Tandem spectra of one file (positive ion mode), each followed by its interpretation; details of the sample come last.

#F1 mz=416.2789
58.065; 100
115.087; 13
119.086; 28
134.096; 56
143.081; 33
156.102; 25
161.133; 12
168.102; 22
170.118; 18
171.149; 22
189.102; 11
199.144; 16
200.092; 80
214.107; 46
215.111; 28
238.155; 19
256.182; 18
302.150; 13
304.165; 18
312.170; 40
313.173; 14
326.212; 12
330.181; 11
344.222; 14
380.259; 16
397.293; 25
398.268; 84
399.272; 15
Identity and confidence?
C25H38NO4+; most likely C25H37NO4 as [M+H]+. No structure assigned. RT = 9.1 min.
Peaks:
  58.065 C3H8N+
  119.086 C9H11+
  134.096 C9H12N+
  156.102 C8H14NO2+
  161.133 C12H17+
  168.102 C9H14NO2+
  170.118 C9H16NO2+
  200.092 C9H14NO4+
  214.107 C10H16NO4+
  256.182 C18H24O+•
  326.212 C21H28NO2+ (loss of C4H10O2)
  344.222 C21H30NO3+ (loss of C4H8O)
  380.259 C25H34NO2+ (loss of 2 H2O)
  398.268 C25H36NO3+ (loss of H2O)
Structure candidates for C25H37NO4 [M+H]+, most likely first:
  CC1CC(C)C2C(C=CC(C3(C)OC3C)C2C(=O)C2=C(O)C(C(C)C)N(C)C2=O)C1, p=27%
  other, p=73%

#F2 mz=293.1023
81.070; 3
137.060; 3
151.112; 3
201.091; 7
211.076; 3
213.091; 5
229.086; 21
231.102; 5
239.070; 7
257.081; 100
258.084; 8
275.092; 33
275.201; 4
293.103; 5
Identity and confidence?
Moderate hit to Altenuene, COc1cc(O)c2c(c1)C1=CC(O)C(O)CC1(C)OC2=O; C15H16O6 as [M+H]+. The formula is firmer than the structure. (Organoheterocyclic compounds / Benzopyrans). RT = 9.1 min.
Peaks:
  201.091 C13H13O2+ (loss of C2H4O4)
  211.076 C14H11O2+ (loss of CH6O4)
  213.091 C14H13O2+ (loss of CH4O4)
  229.086 C14H13O3+ (loss of CH2O2 + H2O)
  231.102 C14H15O3+ (loss of CH2O3)
  239.070 C15H11O3+ (loss of 3 H2O)
  257.081 C15H13O4+ (loss of 2 H2O)
  275.092 C15H15O5+ (loss of H2O)
  293.103 C15H17O6+ (precursor)

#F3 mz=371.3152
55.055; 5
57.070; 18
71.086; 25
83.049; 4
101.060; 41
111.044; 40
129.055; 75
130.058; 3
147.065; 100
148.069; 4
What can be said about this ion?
Di(2-ethylhexyl) adipate, C22H42O4, [M+H]+, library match (level 2). SMILES CCCCC(CC)COC(=O)CCCCC(=O)OCC(CC)CCCC. (Lipids and lipid-like molecules / Fatty Acyls). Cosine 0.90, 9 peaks. RT = 9.2 min.
Peaks:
  55.055 C4H7+
  57.070 C4H9+ (*CCCC)
  71.086 C5H11+
  101.060 C5H9O2+
  111.044 C6H7O2+
  129.055 C6H9O3+
  147.065 C6H11O4+

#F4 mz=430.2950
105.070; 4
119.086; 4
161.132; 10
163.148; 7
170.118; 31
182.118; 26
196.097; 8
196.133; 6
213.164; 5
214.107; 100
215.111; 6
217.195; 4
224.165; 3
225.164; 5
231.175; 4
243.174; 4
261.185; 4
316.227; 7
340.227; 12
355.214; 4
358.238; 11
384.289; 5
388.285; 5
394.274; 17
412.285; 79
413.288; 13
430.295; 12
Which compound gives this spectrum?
[M+H]+ of C26H39NO4; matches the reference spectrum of CCC(C)c1c(O)c(C(=O)C2C3C(C)CC(C)CC3C=CC2C2(C)OC2C)c(O)n1C. RT = 9.2 min.
Peaks:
  105.070 C8H9+
  119.086 C9H11+
  161.132 C12H17+
  163.148 C12H19+
  170.118 C9H16NO2+ (*c1c(O)c(C(C)CC)n(C)c1O)
  182.118 C10H16NO2+
  196.097 C10H14NO3+ (*C(=O)c1c(O)c(C(C)CC)n(C)c1O)
  196.133 C11H18NO2+
  213.164 C16H21+
  214.107 C10H16NO4+
  217.195 C16H25+
  224.165 C13H22NO2+
  225.164 C17H21+
  231.175 C16H23O+
  243.174 C17H23O+
  261.185 C17H25O2+ (*C(=O)C1C2C(C)CC(C)CC2C=CC1C1(C)OC1C)
  316.227 C20H30NO2+
  340.227 C22H30NO2+ (loss of C4H10O2)
  358.238 C22H32NO3+ (*C1C=CC2CC(C)CC(C)C2C1C(=O)c1c(O)c(C(C)CC)n(C)c1O)
  384.289 C25H38NO2+ (loss of CH2O2)
  388.285 C24H38NO3+ (loss of C2H2O)
  394.274 C26H36NO2+ (loss of 2 H2O)
  412.285 C26H38NO3+ (loss of H2O)
  430.295 C26H40NO4+ (precursor)

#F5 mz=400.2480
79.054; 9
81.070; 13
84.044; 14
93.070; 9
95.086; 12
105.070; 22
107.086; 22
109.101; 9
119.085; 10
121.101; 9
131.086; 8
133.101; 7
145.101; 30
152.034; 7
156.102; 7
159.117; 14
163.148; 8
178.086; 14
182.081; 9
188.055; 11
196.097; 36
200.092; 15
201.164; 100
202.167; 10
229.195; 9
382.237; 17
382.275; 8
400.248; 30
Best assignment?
[M+H]+ of C24H33NO4. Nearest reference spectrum Altersetin, CC=CC=CC1C=CC2CC(C)CCC2C1(C)C(O)=C1C(=O)C(C(C)O)N=C1O; the fit is partial, so an isomer is as likely. Could also be CC=CC=CC1C=CC2CC(C)CCC2C1(C)C(=O)c1c(O)[nH]c(C(C)O)c1O. RT = 9.2 min.
Peaks:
  79.054 C6H7+
  81.070 C6H9+
  84.044 C4H6NO+
  93.070 C7H9+
  95.086 C7H11+
  105.070 C8H9+
  107.086 C8H11+
  109.101 C8H13+
  119.085 C9H11+
  121.101 C9H13+
  131.086 C10H11+
  133.101 C10H13+
  145.101 C11H13+
  152.034 C7H6NO3+
  159.117 C12H15+
  163.148 C12H19+
  178.086 C10H12NO2+
  182.081 C9H12NO3+
  196.097 C10H14NO3+
  201.164 C15H21+
  382.237 C24H32NO3+ (loss of H2O)
  400.248 C24H34NO4+ (precursor)

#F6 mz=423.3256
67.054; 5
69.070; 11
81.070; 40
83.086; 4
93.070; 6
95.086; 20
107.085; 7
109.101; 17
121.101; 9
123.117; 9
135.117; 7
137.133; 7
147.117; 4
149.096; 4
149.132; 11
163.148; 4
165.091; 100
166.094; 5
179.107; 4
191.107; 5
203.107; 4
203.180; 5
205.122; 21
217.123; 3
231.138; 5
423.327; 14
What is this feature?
Composition C29H43O2+; not identified further. Class: Prenol lipids. RT = 9.2 min.
Peaks:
  67.054 C5H7+
  69.070 C5H9+
  81.070 C6H9+
  83.086 C6H11+
  93.070 C7H9+
  95.086 C7H11+
  107.085 C8H11+
  109.101 C8H13+
  121.101 C9H13+
  123.117 C9H15+
  135.117 C10H15+
  137.133 C10H17+
  149.132 C11H17+
  163.148 C12H19+
  165.091 C10H13O2+
  191.107 C12H15O2+
  203.180 C15H23+
  205.122 C13H17O2+
  231.138 C15H19O2+
  423.327 C29H43O2+ (precursor)
Structure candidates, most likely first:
  Vatiquinone, CC(C)=CCCC(C)=CCCC(C)=CCCC(C)(O)CCC1=C(C)C(=O)C(C)=C(C)C1=O as [M+H-H2O]+, p=30%
  CC(C)=CCCC(C)=CC=CC(C)=CCCC1(C)CCc2c(C)c(O)c(C)c(C)c2O1 as [M+H]+, p=10%
  other, p=60%

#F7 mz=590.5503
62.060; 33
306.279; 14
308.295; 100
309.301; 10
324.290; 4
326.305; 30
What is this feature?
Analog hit: Cer 36:2;O2 | [M+H-H2O]+ | delta +44.0262 | +C2H4O. That gives C38H72NO3+. The formula is firmer than the structure. RT = 9.3 min.
Peaks:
  308.295 C20H38NO+
  326.305 C20H40NO2+

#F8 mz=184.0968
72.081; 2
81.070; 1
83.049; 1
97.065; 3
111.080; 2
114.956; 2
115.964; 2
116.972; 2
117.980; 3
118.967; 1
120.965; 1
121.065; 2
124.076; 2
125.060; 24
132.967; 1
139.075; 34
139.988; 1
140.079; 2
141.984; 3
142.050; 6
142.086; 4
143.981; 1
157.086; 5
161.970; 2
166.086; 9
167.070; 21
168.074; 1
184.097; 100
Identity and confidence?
C9H14NO3+; most likely C9H13NO3 as [M+H]+. No structure assigned. RT = 9.3 min.
Peaks:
  72.081 C4H10N+
  97.065 C6H9O+ (loss of C3H5NO2)
  111.080 C7H11O+ (loss of C2H3NO2)
  121.065 C8H9O+ (loss of CH5NO2)
  124.076 C7H10NO+ (loss of C2H4O2)
  125.060 C7H9O2+ (loss of C2H5NO)
  139.075 C8H11O2+ (loss of CH3NO)
  142.050 C6H8NO3+ (loss of C3H6)
  142.086 C7H12NO2+ (loss of C2H2O)
  157.086 C8H13O3+ (loss of HCN)
  166.086 C9H12NO2+ (loss of H2O)
  167.070 C9H11O3+ (loss of NH3)
  184.097 C9H14NO3+ (precursor)
Structure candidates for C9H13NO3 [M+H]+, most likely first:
  3-Aipta, CC(=O)C1=C(O)C(C(C)C)NC1=O, p=15%
  other, p=85%

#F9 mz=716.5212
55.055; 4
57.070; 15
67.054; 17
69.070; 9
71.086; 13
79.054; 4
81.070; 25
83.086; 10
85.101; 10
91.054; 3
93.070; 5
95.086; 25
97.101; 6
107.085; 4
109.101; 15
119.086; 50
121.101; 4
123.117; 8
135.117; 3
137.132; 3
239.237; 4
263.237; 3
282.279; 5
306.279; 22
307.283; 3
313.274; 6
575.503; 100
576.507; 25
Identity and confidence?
Fragments are those of a phosphatidylethanolamine. Mass fits PE 34:2, C39H74NO8P, as [M+H]+. Sum composition; the individual chains are not resolved. RT = 9.3 min.
Peaks:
  57.070 C4H9+
  67.054 C5H7+
  69.070 C5H9+
  71.086 C5H11+
  81.070 C6H9+
  83.086 C6H11+
  85.101 C6H13+
  93.070 C7H9+
  95.086 C7H11+
  97.101 C7H13+
  109.101 C8H13+
  119.086 C9H11+
  121.101 C9H13+
  123.117 C9H15+
  239.237 C16H31O+
  282.279 C18H36NO+
  306.279 C20H36NO+
  313.274 C19H37O3+
  575.503 C37H67O4+

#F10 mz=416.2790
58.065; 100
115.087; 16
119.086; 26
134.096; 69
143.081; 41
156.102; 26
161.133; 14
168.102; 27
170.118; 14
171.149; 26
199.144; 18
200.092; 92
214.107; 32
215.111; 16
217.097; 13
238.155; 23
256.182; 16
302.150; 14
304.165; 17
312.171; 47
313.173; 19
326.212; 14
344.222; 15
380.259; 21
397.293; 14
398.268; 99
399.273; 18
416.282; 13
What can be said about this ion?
C25H38NO4+; most likely C25H37NO4 as [M+H]+. No structure assigned. RT = 9.3 min.
Peaks:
  58.065 C3H8N+
  119.086 C9H11+
  134.096 C9H12N+
  156.102 C8H14NO2+
  161.133 C12H17+
  168.102 C9H14NO2+
  170.118 C9H16NO2+
  200.092 C9H14NO4+
  214.107 C10H16NO4+
  256.182 C18H24O+•
  326.212 C21H28NO2+ (loss of C4H10O2)
  344.222 C21H30NO3+ (loss of C4H8O)
  380.259 C25H34NO2+ (loss of 2 H2O)
  398.268 C25H36NO3+ (loss of H2O)
  416.282 C25H38NO4+ (precursor)
Structure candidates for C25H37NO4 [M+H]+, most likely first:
  CC1CC(C)C2C(C=CC(C3(C)OC3C)C2C(=O)C2=C(O)C(C(C)C)N(C)C2=O)C1, p=27%
  other, p=73%

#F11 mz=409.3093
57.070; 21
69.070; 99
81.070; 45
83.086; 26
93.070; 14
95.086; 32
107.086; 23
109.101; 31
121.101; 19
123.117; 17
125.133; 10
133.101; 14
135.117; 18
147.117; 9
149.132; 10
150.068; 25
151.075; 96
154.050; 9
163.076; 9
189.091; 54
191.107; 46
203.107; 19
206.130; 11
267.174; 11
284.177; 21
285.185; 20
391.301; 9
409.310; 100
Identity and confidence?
Tentative composition C28H41O2+. RT = 9.3 min.
Peaks:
  57.070 C4H9+
  69.070 C5H9+
  81.070 C6H9+
  83.086 C6H11+
  93.070 C7H9+
  95.086 C7H11+
  107.086 C8H11+
  109.101 C8H13+
  121.101 C9H13+
  123.117 C9H15+
  125.133 C9H17+
  133.101 C10H13+
  135.117 C10H15+
  147.117 C11H15+
  149.132 C11H17+
  150.068 C9H10O2+•
  151.075 C9H11O2+
  163.076 C10H11O2+
  189.091 C12H13O2+
  191.107 C12H15O2+
  203.107 C13H15O2+
  206.130 C13H18O2+•
  267.174 C19H23O+
  284.177 C19H24O2+•
  285.185 C19H25O2+
  391.301 C28H39O+ (loss of H2O)
  409.310 C28H41O2+ (precursor)

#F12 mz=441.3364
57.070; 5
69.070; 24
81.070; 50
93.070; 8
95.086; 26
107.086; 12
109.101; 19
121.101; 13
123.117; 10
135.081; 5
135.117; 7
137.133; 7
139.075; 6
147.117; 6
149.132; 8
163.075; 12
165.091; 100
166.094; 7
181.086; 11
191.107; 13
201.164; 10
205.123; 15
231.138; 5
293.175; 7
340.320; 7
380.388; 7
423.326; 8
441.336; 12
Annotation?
Composition C29H45O3+; not identified further. Class: Prenol lipids. RT = 9.3 min.
Peaks:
  57.070 C4H9+
  69.070 C5H9+
  81.070 C6H9+
  93.070 C7H9+
  95.086 C7H11+
  107.086 C8H11+
  109.101 C8H13+
  121.101 C9H13+
  123.117 C9H15+
  135.081 C9H11O+
  135.117 C10H15+
  137.133 C10H17+
  139.075 C8H11O2+
  147.117 C11H15+
  149.132 C11H17+
  163.075 C10H11O2+
  165.091 C10H13O2+
  181.086 C10H13O3+
  191.107 C12H15O2+
  201.164 C15H21+
  205.123 C13H17O2+
  231.138 C15H19O2+
  423.326 C29H43O2+ (loss of H2O)
  441.336 C29H45O3+ (precursor)

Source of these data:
Species: Alternaria
Instrument: Q Exactive
Preparation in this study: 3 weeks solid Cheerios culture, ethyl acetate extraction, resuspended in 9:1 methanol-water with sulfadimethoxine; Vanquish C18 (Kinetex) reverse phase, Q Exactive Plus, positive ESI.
Extract: ethyl acetate
Time: 3 weeks
Material: fungal culture extract
Method: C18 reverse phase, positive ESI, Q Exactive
Dataset: Chemical and Genetic Fungal Diversity
